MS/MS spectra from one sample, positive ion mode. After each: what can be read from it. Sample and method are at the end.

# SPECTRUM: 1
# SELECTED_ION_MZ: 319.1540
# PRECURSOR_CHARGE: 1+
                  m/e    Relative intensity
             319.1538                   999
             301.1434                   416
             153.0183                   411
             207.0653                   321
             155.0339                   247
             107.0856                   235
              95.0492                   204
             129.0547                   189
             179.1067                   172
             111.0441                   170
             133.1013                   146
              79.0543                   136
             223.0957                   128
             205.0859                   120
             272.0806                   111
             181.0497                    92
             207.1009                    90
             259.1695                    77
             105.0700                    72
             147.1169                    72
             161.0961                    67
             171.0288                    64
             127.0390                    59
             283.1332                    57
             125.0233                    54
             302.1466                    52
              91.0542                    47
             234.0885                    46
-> Composition C18H23O5+; not identified further. May be an in-source fragment. It comes off at 4.8 min.
Peaks:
- m/z 319.1538 precursor
- m/z 301.1434 C18H21O4+ (loss of H2O)
- m/z 283.1332 C18H19O3+ (loss of 2 H2O)
- m/z 234.0885 C13H14O4+•
- m/z 223.0957 C12H15O4+ (loss of C6H8O)
- m/z 207.1009 C12H15O3+ (loss of C6H8O2)
- m/z 207.0653 C11H11O4+ (loss of C7H12O)
- m/z 205.0859 C12H13O3+ (loss of C6H10O2)
- m/z 181.0497 C9H9O4+ (loss of C9H14O)
- m/z 179.1067 C11H15O2+ (loss of C7H8O3)
- m/z 171.0288 C7H7O5+ (loss of C11H16)
- m/z 161.0961 C11H13O+ (loss of C7H10O4)
- m/z 155.0339 C7H7O4+ (loss of C11H16O)
- m/z 153.0183 C7H5O4+ (loss of C11H18O)
- m/z 147.1169 C11H15+ (loss of C7H8O5)
- m/z 133.1013 C10H13+ (loss of C8H10O5)
- m/z 129.0547 C6H9O3+ (loss of C12H14O2)
- m/z 127.0390 C6H7O3+ (loss of C12H16O2)
- m/z 125.0233 C6H5O3+ (loss of C12H18O2)
- m/z 111.0441 C6H7O2+
- m/z 107.0856 C8H11+
- m/z 105.0700 C8H9+
- m/z 95.0492 C6H7O+
- m/z 91.0542 C7H7+
- m/z 79.0543 C6H7+

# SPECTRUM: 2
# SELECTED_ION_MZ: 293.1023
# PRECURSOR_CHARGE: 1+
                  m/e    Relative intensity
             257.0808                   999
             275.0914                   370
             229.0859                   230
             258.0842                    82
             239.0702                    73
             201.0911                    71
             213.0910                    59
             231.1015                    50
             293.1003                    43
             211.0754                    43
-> Tentative: Altenuene (C15H16O6, [M+H]+), COc1cc(O)c2c(c1)C1=CC(O)C(O)CC1(C)OC2=O, or a close isomer. It comes off at 4.8 min.
Peaks:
- m/z 293.1003 precursor
- m/z 275.0914 C15H15O5+ (loss of H2O)
- m/z 257.0808 C15H13O4+ (loss of 2 H2O)
- m/z 239.0702 C15H11O3+ (loss of 3 H2O)
- m/z 231.1015 C14H15O3+ (loss of CH2O3)
- m/z 229.0859 C14H13O3+ (loss of CH2O2 + H2O)
- m/z 213.0910 C14H13O2+ (loss of CH4O4)
- m/z 211.0754 C14H11O2+ (loss of CH6O4)
- m/z 201.0911 C13H13O2+ (loss of C2H4O4)

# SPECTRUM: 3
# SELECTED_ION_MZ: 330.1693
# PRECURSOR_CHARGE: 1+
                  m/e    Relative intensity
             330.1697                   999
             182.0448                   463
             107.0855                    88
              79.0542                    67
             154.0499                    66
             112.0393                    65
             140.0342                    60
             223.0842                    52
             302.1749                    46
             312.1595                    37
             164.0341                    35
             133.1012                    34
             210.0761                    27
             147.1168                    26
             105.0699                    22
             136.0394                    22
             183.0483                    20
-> Likely formula C19H23NO4 ([M+H]+, ion C19H24NO4+). It comes off at 4.9 min.
Peaks:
- m/z 330.1697 precursor
- m/z 312.1595 C19H22NO3+ (loss of H2O)
- m/z 302.1749 C18H24NO3+ (loss of CO)
- m/z 223.0842 C11H13NO4+•
- m/z 210.0761 C10H12NO4+ (loss of C9H12)
- m/z 182.0448 C8H8NO4+ (loss of C11H16)
- m/z 164.0341 C8H6NO3+ (loss of C11H18O)
- m/z 154.0499 C7H8NO3+ (loss of C12H16O)
- m/z 147.1168 C11H15+ (loss of C8H9NO4)
- m/z 140.0342 C6H6NO3+ (loss of C13H18O)
- m/z 136.0394 C7H6NO2+ (loss of C12H18O2)
- m/z 133.1012 C10H13+ (loss of C9H11NO4)
- m/z 112.0393 C5H6NO2+
- m/z 107.0855 C8H11+
- m/z 105.0699 C8H9+
- m/z 79.0542 C6H7+

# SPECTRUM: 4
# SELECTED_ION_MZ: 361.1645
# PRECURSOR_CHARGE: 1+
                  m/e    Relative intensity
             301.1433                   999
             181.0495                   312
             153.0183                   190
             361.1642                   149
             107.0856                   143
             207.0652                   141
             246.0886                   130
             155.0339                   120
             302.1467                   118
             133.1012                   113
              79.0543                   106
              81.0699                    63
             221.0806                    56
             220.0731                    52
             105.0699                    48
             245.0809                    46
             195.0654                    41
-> Composition C20H25O6+; not identified further. It comes off at 4.9 min.
Peaks:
- m/z 361.1642 precursor
- m/z 301.1433 C18H21O4+ (loss of C2H4O2)
- m/z 246.0886 C14H14O4+•
- m/z 245.0809 C14H13O4+ (loss of C6H12O2)
- m/z 221.0806 C12H13O4+ (loss of C8H12O2)
- m/z 207.0652 C11H11O4+ (loss of C9H14O2)
- m/z 195.0654 C10H11O4+ (loss of C10H14O2)
- m/z 181.0495 C9H9O4+ (loss of C11H16O2)
- m/z 155.0339 C7H7O4+
- m/z 153.0183 C7H5O4+
- m/z 133.1012 C10H13+
- m/z 107.0856 C8H11+
- m/z 105.0699 C8H9+
- m/z 81.0699 C6H9+
- m/z 79.0543 C6H7+

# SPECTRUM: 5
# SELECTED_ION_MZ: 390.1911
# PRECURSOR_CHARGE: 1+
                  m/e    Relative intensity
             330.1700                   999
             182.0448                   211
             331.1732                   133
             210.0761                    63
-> Likely formula C21H27NO6 ([M+H]+, ion C21H28NO6+). It comes off at 4.8 min.
Peaks:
- m/z 330.1700 C19H24NO4+ (loss of C2H4O2)
- m/z 210.0761 C10H12NO4+ (loss of C11H16O2)
- m/z 182.0448 C8H8NO4+

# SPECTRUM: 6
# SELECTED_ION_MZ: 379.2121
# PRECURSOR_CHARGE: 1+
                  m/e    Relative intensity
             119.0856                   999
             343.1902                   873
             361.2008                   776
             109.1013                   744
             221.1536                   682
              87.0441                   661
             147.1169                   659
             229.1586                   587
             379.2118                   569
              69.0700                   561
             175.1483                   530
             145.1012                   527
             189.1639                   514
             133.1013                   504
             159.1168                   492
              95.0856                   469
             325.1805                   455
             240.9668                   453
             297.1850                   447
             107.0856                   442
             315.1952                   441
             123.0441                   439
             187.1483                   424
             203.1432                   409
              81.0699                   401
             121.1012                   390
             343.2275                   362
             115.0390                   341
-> Composition C21H31O6+; not identified further. It comes off at 4.9 min.
Peaks:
- m/z 379.2118 precursor
- m/z 361.2008 C21H29O5+ (loss of H2O)
- m/z 343.1902 C21H27O4+ (loss of 2 H2O)
- m/z 325.1805 C21H25O3+ (loss of 3 H2O)
- m/z 315.1952 C20H27O3+ (loss of CH2O2 + H2O)
- m/z 297.1850 C20H25O2+ (loss of CH6O4)
- m/z 229.1586 C16H21O+ (loss of C5H10O5)
- m/z 221.1536 C14H21O2+ (loss of C7H10O4)
- m/z 203.1432 C14H19O+ (loss of C7H12O5)
- m/z 189.1639 C14H21+ (loss of C7H10O6)
- m/z 187.1483 C14H19+ (loss of C7H12O6)
- m/z 175.1483 C13H19+
- m/z 159.1168 C12H15+
- m/z 147.1169 C11H15+
- m/z 145.1012 C11H13+
- m/z 133.1013 C10H13+
- m/z 123.0441 C7H7O2+
- m/z 121.1012 C9H13+
- m/z 119.0856 C9H11+
- m/z 115.0390 C5H7O3+
- m/z 109.1013 C8H13+
- m/z 107.0856 C8H11+
- m/z 95.0856 C7H11+
- m/z 87.0441 C4H7O2+
- m/z 81.0699 C6H9+
- m/z 69.0700 C5H9+

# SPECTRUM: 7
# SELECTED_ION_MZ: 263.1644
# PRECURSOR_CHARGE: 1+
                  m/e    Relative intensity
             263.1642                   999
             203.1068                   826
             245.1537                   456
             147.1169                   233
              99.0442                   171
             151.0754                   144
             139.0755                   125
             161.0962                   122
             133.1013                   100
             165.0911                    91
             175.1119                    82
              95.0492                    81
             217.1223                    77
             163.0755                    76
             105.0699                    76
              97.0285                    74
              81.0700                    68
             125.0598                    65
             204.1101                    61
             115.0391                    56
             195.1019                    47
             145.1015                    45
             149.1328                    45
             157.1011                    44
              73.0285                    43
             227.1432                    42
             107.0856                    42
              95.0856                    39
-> Composition C16H23O3+; not identified further. It comes off at 4.8 min.
Peaks:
- m/z 263.1642 precursor
- m/z 245.1537 C16H21O2+ (loss of H2O)
- m/z 227.1432 C16H19O+ (loss of 2 H2O)
- m/z 217.1223 C14H17O2+ (loss of C2H6O)
- m/z 203.1068 C13H15O2+ (loss of C3H8O)
- m/z 195.1019 C11H15O3+ (loss of C5H8)
- m/z 175.1119 C12H15O+ (loss of C4H8O2)
- m/z 165.0911 C10H13O2+ (loss of C6H10O)
- m/z 163.0755 C10H11O2+ (loss of C6H12O)
- m/z 161.0962 C11H13O+ (loss of C5H10O2)
- m/z 157.1011 C12H13+ (loss of C4H10O3)
- m/z 151.0754 C9H11O2+ (loss of C7H12O)
- m/z 149.1328 C11H17+ (loss of C5H6O3)
- m/z 147.1169 C11H15+ (loss of C5H8O3)
- m/z 145.1015 C11H13+ (loss of C5H10O3)
- m/z 139.0755 C8H11O2+ (loss of C8H12O)
- m/z 133.1013 C10H13+ (loss of C6H10O3)
- m/z 125.0598 C7H9O2+ (loss of C9H14O)
- m/z 115.0391 C5H7O3+ (loss of C11H16)
- m/z 107.0856 C8H11+ (loss of C8H12O3)
- m/z 105.0699 C8H9+ (loss of C8H14O3)
- m/z 99.0442 C5H7O2+ (loss of C11H16O)
- m/z 97.0285 C5H5O2+ (loss of C11H18O)
- m/z 95.0856 C7H11+ (loss of C9H12O3)
- m/z 95.0492 C6H7O+ (loss of C10H16O2)
- m/z 81.0700 C6H9+ (loss of C10H14O3)
- m/z 73.0285 C3H5O2+ (loss of C13H18O)

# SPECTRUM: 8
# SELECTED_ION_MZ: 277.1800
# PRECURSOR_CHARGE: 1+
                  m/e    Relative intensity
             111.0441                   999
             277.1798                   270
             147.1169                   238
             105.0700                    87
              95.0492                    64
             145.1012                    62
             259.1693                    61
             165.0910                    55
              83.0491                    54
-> Composition C17H25O3+; not identified further. It comes off at 4.8 min.
Peaks:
- m/z 277.1798 precursor
- m/z 259.1693 C17H23O2+ (loss of H2O)
- m/z 165.0910 C10H13O2+ (loss of C7H12O)
- m/z 147.1169 C11H15+ (loss of C6H10O3)
- m/z 145.1012 C11H13+ (loss of C6H12O3)
- m/z 111.0441 C6H7O2+ (loss of C11H18O)
- m/z 105.0700 C8H9+ (loss of C9H16O3)
- m/z 95.0492 C6H7O+ (loss of C11H18O2)
- m/z 83.0491 C5H7O+ (loss of C12H18O2)

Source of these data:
Sample origin: Alternaria
Acquired on: Q Exactive
Material: fungal culture extract
Time: 3 weeks
Extract: ethyl acetate
Method: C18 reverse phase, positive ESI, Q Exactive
Title: Chemical and Genetic Fungal Diversity
